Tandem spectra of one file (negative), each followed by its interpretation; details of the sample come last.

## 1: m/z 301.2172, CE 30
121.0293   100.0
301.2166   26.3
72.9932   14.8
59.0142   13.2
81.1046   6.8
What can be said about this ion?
Likely formula C20H30O2 ([M-H]-, ion C20H29O2-). Confidence 0.94. RT = 1312 s.
Peaks:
301.2166: C20H29O2- (precursor)
121.0293: C7H5O2- (C13H24 lost)
59.0142: C2H3O2-

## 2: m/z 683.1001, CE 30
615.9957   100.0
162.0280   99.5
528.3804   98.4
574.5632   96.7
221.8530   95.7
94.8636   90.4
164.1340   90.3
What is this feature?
No annotation. RT = 1305 s

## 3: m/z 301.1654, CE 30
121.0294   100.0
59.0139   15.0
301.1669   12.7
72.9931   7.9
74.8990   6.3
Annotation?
Composition C15H25O6-; not identified further. Confidence 0.96. RT = 1325 s.
Peaks:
301.1669: C15H25O6- (precursor)
121.0294: C7H5O2- (C8H20O4 lost)
72.9931: C2HO3-
59.0139: C2H3O2-

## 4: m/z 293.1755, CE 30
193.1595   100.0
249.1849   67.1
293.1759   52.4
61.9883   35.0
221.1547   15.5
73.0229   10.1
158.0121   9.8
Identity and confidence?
Composition C17H25O4-; not identified further. Confidence 0.99. RT = 1308 s.
Peaks:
293.1759: C17H25O4- (precursor)
221.1547: C14H21O2- (C3H4O2 lost)
193.1595: C13H21O- (C4H4O3 lost)

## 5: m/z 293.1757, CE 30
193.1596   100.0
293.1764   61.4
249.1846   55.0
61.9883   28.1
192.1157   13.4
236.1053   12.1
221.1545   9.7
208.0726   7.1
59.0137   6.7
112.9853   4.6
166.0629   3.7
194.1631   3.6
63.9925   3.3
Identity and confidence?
Composition C17H25O4-; not identified further. Confidence 0.99. RT = 1320 s.
Peaks:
293.1764: C17H25O4- (precursor)
236.1053: C13H16O4-•
221.1545: C14H21O2- (C3H4O2 lost)
193.1596: C13H21O- (C4H4O3 lost)
192.1157: C12H16O2-•
59.0137: C2H3O2-

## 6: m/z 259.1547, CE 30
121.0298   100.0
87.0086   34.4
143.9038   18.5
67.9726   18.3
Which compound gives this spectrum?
Composition C13H23O5-; not identified further. Confidence 0.92. RT = 1304 s.
Peaks:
121.0298: C7H5O2- (C6H18O3 lost)
87.0086: C3H3O3- (C10H20O2 lost)

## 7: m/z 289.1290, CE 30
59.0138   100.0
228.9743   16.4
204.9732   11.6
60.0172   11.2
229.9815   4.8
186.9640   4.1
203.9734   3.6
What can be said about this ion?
Composition C13H21O7-; not identified further. Another ion of the same compound would help confirm this. Confidence 0.94. RT = 1299 s.
Peaks:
59.0138: C2H3O2-

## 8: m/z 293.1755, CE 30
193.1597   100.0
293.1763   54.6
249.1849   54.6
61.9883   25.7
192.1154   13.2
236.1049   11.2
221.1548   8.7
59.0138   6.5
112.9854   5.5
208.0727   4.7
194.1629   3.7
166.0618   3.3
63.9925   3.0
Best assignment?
Composition C17H25O4-; not identified further. Confidence 0.99. RT = 1302 s.
Peaks:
293.1763: C17H25O4- (precursor)
236.1049: C13H16O4-•
221.1548: C14H21O2- (C3H4O2 lost)
193.1597: C13H21O- (C4H4O3 lost)
192.1154: C12H16O2-•
59.0138: C2H3O2-

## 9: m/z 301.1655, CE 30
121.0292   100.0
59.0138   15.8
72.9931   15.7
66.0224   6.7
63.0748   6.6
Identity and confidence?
Composition C15H25O6-; not identified further. Confidence 0.96. RT = 1316 s.
Peaks:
121.0292: C7H5O2- (C8H20O4 lost)
72.9931: C2HO3-
59.0138: C2H3O2-

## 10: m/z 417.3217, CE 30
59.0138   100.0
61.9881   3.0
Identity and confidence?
Composition C23H45O6-; not identified further. Confidence 0.97. RT = 1328 s.
Peaks:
59.0138: C2H3O2-

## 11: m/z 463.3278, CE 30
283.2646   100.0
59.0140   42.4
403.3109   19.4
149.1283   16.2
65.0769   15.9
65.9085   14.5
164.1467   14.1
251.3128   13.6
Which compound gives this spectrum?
Composition C24H47O8-; not identified further. Another ion of the same compound would help confirm this. Confidence 0.92. RT = 1317 s.
Peaks:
283.2646: C18H35O2- (C6H12O6 lost)
59.0140: C2H3O2-

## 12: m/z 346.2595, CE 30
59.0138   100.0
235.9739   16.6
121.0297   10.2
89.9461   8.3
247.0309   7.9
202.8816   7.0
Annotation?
Composition C18H36NO5-; not identified further. Confidence 0.98. RT = 1321 s.
Possible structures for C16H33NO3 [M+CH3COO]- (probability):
Lauryl diethanolamide, CCCCCCCCCCCC(=O)N(CCO)CCO (0.28)
N-[2-(2-hydroxyethoxy)ethyl]dodecanamide, CCCCCCCCCCCC(=O)NCCOCCO (0.04)
other (0.68)
Peaks:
121.0297: C7H5O2-
59.0138: C2H3O2-

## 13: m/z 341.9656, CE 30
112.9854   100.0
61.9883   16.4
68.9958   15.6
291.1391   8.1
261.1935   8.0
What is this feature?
No annotation. RT = 1314 s

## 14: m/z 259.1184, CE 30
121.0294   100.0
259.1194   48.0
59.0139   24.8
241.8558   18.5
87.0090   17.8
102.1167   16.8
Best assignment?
Composition C12H19O6-; not identified further. Confidence 0.93. RT = 1303 s.
Peaks:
259.1194: C12H19O6- (precursor)
121.0294: C7H5O2- (C5H14O4 lost)
87.0090: C3H3O3- (C9H16O3 lost)
59.0139: C2H3O2-

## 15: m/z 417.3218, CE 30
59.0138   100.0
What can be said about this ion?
Composition C23H45O6-; not identified further. Confidence 0.97. RT = 1316 s.
Peaks:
59.0138: C2H3O2-

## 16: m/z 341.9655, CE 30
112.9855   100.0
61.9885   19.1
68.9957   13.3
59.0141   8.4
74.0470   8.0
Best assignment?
Unknown. RT = 1308 s

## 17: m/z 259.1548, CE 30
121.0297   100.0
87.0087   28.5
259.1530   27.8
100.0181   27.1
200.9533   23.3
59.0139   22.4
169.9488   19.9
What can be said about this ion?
Composition C13H23O5-; not identified further. Confidence 0.99. RT = 1312 s.
Peaks:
259.1530: C13H23O5- (precursor)
121.0297: C7H5O2- (C6H18O3 lost)
87.0087: C3H3O3- (C10H20O2 lost)
59.0139: C2H3O2-

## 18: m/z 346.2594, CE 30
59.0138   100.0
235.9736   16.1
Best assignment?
Composition C18H36NO5-; not identified further. Confidence 0.98. RT = 1305 s.
Possible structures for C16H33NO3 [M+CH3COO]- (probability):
Lauryl diethanolamide, CCCCCCCCCCCC(=O)N(CCO)CCO (0.28)
N-[2-(2-hydroxyethoxy)ethyl]dodecanamide, CCCCCCCCCCCC(=O)NCCOCCO (0.04)
other (0.68)
Peaks:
59.0138: C2H3O2-

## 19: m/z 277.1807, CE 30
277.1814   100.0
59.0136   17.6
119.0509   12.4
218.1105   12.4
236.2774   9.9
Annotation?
Composition C17H25O3-; not identified further. Confidence 0.96. RT = 1314 s.
Peaks:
277.1814: C17H25O3- (precursor)
119.0509: C8H7O- (C9H18O2 lost)
59.0136: C2H3O2-

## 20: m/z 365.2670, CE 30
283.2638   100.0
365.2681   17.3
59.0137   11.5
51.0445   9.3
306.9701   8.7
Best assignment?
Composition C20H38NaO4-; not identified further. Another ion of the same compound would help confirm this. Confidence 0.92. RT = 1315 s.
Peaks:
365.2681: C20H38NaO4- (precursor)
283.2638: C18H35O2- (C2H3NaO2 lost)
59.0137: C2H3O2-

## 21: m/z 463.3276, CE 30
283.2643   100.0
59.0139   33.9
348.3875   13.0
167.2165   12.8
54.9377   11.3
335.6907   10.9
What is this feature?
Composition C24H47O8-; not identified further. Another ion of the same compound would help confirm this. Confidence 0.91. RT = 1329 s.
Peaks:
283.2643: C18H35O2- (C6H12O6 lost)
59.0139: C2H3O2-

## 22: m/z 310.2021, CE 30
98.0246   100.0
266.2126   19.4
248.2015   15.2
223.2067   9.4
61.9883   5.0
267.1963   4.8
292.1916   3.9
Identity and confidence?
Likely formula C17H29NO4 ([M-H]-, ion C17H28NO4-). Confidence 0.86. RT = 1300 s.
Peaks:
267.1963: C16H27O3- (HNCO lost)
266.2126: C16H28NO2- (CO2 lost)
248.2015: C16H26NO- (CH2O3 lost)
223.2067: C15H27O- (C2HNO3 lost)
98.0246: C4H4NO2-

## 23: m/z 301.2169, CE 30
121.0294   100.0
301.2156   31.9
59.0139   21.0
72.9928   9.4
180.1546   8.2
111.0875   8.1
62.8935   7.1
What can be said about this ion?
Likely formula C20H30O2 ([M-H]-, ion C20H29O2-). Confidence 0.93. RT = 1326 s.
Peaks:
301.2156: C20H29O2- (precursor)
121.0294: C7H5O2- (C13H24 lost)
59.0139: C2H3O2-

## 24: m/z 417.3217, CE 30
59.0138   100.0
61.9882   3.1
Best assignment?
Composition C23H45O6-; not identified further. Confidence 0.97. RT = 1311 s.
Peaks:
59.0138: C2H3O2-

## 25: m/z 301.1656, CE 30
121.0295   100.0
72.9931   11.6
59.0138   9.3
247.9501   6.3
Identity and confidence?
Composition C15H25O6-; not identified further. Confidence 0.96. RT = 1310 s.
Peaks:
121.0295: C7H5O2- (C8H20O4 lost)
72.9931: C2HO3-
59.0138: C2H3O2-

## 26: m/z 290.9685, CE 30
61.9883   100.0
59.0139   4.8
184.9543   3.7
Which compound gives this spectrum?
Not annotated. RT = 1314 s

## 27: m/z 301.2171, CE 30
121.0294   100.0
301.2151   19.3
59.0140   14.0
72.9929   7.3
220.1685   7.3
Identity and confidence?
Likely formula C20H30O2 ([M-H]-, ion C20H29O2-). Confidence 0.94. RT = 1319 s.
Peaks:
301.2151: C20H29O2- (precursor)
121.0294: C7H5O2- (C13H24 lost)
59.0140: C2H3O2-

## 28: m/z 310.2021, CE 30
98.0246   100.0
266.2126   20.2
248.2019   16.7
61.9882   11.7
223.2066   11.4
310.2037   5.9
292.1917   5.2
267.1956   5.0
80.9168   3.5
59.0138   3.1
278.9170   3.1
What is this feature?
Best ion formula, uncertain: C17H28NO4-. Confidence 0.86. RT = 1322 s.
Peaks:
310.2037: C17H28NO4- (precursor)
292.1917: C17H26NO3- (H2O lost)
267.1956: C16H27O3- (HNCO lost)
266.2126: C16H28NO2- (CO2 lost)
248.2019: C16H26NO- (CH2O3 lost)
223.2066: C15H27O- (C2HNO3 lost)
98.0246: C4H4NO2-

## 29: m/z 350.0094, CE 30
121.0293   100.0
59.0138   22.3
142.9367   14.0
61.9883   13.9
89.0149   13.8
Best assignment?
No confident match or formula. RT = 1303 s

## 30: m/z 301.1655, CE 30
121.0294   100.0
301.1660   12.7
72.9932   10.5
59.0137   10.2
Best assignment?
Composition C15H25O6-; not identified further. Confidence 0.96. RT = 1304 s.
Peaks:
301.1660: C15H25O6- (precursor)
121.0294: C7H5O2- (C8H20O4 lost)
72.9932: C2HO3-
59.0137: C2H3O2-

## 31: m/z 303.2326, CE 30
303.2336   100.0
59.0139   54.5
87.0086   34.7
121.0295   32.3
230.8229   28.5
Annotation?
Composition C20H31O2-; not identified further. Confidence 0.91. RT = 1328 s.
Peaks:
303.2336: C20H31O2- (precursor)
121.0295: C7H5O2- (C13H26 lost)
59.0139: C2H3O2-

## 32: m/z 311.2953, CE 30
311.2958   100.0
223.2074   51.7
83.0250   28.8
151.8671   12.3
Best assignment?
Composition C20H39O2-; not identified further. Likely class: Prenol lipids. Confidence 0.98. RT = 1327 s.
Peaks:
311.2958: C20H39O2- (precursor)
223.2074: C15H27O- (C5H12O lost)

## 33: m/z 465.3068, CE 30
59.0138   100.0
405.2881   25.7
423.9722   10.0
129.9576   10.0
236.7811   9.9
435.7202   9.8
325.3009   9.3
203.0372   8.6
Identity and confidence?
No annotation. RT = 1308 s

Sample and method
Mass spectrometer: Thermo Orbitrap ID-X Tribrid
Sample: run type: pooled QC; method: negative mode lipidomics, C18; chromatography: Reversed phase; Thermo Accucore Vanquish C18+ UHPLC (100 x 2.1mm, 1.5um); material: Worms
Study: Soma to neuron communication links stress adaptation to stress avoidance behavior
